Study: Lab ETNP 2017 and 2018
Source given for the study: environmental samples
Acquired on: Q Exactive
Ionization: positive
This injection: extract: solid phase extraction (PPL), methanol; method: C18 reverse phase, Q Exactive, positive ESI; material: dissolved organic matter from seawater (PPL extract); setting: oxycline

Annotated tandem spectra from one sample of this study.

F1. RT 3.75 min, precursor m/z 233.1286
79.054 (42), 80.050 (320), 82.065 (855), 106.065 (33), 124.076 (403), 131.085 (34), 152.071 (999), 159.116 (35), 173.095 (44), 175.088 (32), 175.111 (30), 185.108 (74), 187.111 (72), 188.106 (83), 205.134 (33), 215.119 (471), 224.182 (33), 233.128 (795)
The ion is C13H17N2O2+.
Fragment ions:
- 79.054 C6H7+ (C7H10N2O2 lost)
- 80.050 C5H6N+ (C8H11NO2 lost)
- 82.065 C5H8N+ (C8H9NO2 lost)
- 124.076 C7H10NO+ (C6H7NO lost)
- 152.071 C8H10NO2+ (C5H7N lost)
- 185.108 C12H13N2+ (CH4O2 lost)
- 188.106 C12H14NO+ (CH3NO lost)
- 215.119 C13H15N2O+ (H2O lost)
- 233.128 C13H17N2O2+ precursor

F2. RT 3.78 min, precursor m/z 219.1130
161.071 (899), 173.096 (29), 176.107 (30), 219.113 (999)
Likely formula C12H14N2O2 ([M+H]+, ion C12H15N2O2+).
Fragment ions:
- 161.071 C9H9N2O+ (C3H6O lost)
- 219.113 C12H15N2O2+ precursor

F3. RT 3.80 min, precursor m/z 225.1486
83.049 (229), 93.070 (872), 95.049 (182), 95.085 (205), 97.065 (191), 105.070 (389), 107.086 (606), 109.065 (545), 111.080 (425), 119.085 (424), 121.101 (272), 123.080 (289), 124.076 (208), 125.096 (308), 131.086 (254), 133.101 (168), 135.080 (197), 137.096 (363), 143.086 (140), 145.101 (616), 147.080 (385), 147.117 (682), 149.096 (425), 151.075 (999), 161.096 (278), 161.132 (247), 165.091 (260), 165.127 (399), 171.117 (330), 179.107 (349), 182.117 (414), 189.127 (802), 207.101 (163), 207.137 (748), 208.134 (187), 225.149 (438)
Likely formula C13H20O3 ([M+H]+, ion C13H21O3+).
Fragment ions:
- 83.049 C5H7O+ (C8H14O2 lost)
- 93.070 C7H9+ (C6H12O3 lost)
- 95.049 C6H7O+ (C7H14O2 lost)
- 95.085 C7H11+ (C6H10O3 lost)
- 97.065 C6H9O+ (C7H12O2 lost)
- 105.070 C8H9+ (C5H12O3 lost)
- 107.086 C8H11+ (C5H10O3 lost)
- 109.065 C7H9O+ (C6H12O2 lost)
- 111.080 C7H11O+ (C6H10O2 lost)
- 119.085 C9H11+ (C4H10O3 lost)
- 121.101 C9H13+ (C4H8O3 lost)
- 123.080 C8H11O+ (C5H10O2 lost)
- 125.096 C8H13O+ (C5H8O2 lost)
- 131.086 C10H11+ (C3H10O3 lost)
- 133.101 C10H13+ (C3H8O3 lost)
- 135.080 C9H11O+ (C4H10O2 lost)
- 137.096 C9H13O+ (C4H8O2 lost)
- 143.086 C11H11+ (C2H10O3 lost)
- 145.101 C11H13+ (C2H8O3 lost)
- 147.080 C10H11O+ (C3H10O2 lost)
- 147.117 C11H15+ (C2H6O3 lost)
- 149.096 C10H13O+ (C3H8O2 lost)
- 151.075 C9H11O2+ (C4H10O lost)
- 161.096 C11H13O+ (C2H8O2 lost)
- 161.132 C12H17+ (CH2O2 + H2O lost)
- 165.091 C10H13O2+ (C3H8O lost)
- 165.127 C11H17O+ (C2H4O2 lost)
- 171.117 C13H15+ (3 H2O lost)
- 179.107 C11H15O2+ (C2H6O lost)
- 189.127 C13H17O+ (2 H2O lost)
- 207.137 C13H19O2+ (H2O lost)
- 225.149 C13H21O3+ precursor
